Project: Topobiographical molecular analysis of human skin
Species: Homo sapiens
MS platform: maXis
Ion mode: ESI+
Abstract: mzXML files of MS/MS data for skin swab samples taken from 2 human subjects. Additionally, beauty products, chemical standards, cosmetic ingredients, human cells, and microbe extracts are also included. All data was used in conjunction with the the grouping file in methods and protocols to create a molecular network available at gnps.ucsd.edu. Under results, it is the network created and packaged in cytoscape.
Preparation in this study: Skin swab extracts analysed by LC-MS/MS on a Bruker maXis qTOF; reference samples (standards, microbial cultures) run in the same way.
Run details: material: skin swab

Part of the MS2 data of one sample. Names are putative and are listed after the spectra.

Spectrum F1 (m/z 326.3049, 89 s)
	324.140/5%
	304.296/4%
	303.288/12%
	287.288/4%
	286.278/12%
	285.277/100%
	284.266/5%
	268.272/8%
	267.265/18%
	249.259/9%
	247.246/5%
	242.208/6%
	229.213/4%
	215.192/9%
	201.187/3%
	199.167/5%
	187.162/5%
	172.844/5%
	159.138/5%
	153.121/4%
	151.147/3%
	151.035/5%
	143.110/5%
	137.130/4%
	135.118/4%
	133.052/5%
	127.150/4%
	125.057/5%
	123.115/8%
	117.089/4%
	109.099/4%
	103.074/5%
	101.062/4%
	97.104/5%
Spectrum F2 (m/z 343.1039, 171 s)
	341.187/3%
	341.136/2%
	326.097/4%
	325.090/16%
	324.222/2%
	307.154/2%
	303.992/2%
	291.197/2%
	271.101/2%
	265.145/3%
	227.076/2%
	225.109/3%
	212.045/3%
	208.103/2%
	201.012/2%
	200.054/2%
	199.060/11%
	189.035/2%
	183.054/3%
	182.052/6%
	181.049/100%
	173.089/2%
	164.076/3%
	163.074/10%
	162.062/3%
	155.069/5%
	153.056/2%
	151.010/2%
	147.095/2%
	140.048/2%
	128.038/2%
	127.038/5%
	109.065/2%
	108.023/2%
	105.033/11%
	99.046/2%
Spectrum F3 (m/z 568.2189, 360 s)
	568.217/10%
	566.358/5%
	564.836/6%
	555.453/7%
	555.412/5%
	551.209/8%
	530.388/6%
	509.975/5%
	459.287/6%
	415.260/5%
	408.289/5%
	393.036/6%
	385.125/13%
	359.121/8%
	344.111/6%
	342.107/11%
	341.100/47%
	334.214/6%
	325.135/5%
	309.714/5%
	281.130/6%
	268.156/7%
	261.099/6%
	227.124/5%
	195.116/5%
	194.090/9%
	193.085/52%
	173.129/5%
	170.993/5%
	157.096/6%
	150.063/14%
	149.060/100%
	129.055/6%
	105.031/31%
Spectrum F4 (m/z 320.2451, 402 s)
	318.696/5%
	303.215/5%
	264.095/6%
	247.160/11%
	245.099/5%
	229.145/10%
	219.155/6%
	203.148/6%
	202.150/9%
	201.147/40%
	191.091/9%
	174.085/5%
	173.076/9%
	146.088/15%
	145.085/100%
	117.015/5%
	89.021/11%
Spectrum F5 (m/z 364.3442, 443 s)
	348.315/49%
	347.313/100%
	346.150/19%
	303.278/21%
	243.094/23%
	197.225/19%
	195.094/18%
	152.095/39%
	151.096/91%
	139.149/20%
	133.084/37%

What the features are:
F1 (326.3049): Ion formula C20H40NO2+; adduct and structure open.
Assigned peaks: 103.074 C5H11O2+; 117.089 C6H13O2+; 123.115 C9H15+; 125.057 C7H9O2+; 135.118 C10H15+; 137.130 C10H17+; 159.138 C9H19O2+; 199.167 C12H23O2+; 229.213 C14H29O2+ loss of C6H11N; 242.208 C14H28NO2+ loss of C6H12; 249.259 C18H33+ loss of C2H7NO2; 267.265 C18H35O+ loss of C2H5NO; 285.277 C18H37O2+ loss of C2H3N
F2 (343.1039): Ion formula C15H19O9+; adduct and structure open.
Assigned peaks: 105.033 C7H5O+; 127.038 C6H7O3+; 155.069 C8H11O3+; 163.074 C10H11O2+; 181.049 C9H9O4+; 199.060 C9H11O5+; 325.090 C15H17O8+ loss of H2O
F3 (568.2189): Ion C30H34NO10+, likely [M+NH4]+ of C30H30O10; structure open. Likely class: Benzene and substituted derivatives.
Structure candidates for C30H30O10 [M+NH4]+, most likely first: O=C(OCCOCCOC(=O)c1ccccc1C(=O)OCCOCCOC(=O)c1ccccc1)c1ccccc1 (in silico) 0.15; O=C(OCCOCCOC(=O)c1ccc(C(=O)OCCOCCOC(=O)c2ccccc2)cc1)c1ccccc1 (in silico) 0.06; something else 0.79
Assigned peaks: 105.031 C7H5O+; 129.055 C6H9O3+; 149.060 C9H9O2+; 193.085 C11H13O3+; 195.116 C15H15+; 227.124 C12H19O4+; 281.130 C22H17+; 334.214 C23H28NO+; 341.100 C19H17O6+; 344.111 C18H18NO6+; 385.125 C21H21O7+; 568.217 C30H34NO10+ (precursor)
F4 (320.2451): Ion C16H34NO5+, likely [M+NH4]+ of C16H30O5; structure open.
Assigned peaks: 89.021 C3H5O3+; 145.085 C7H13O3+; 191.091 C8H15O5+; 201.147 C11H21O3+; 303.215 C16H31O5+ loss of NH3
F5 (364.3442): Ion formula C20H46NO4+; adduct and structure open.
Assigned peaks: 139.149 C10H19+; 151.096 C6H15O4+; 197.225 C14H29+; 347.313 C20H43O4+ loss of NH3
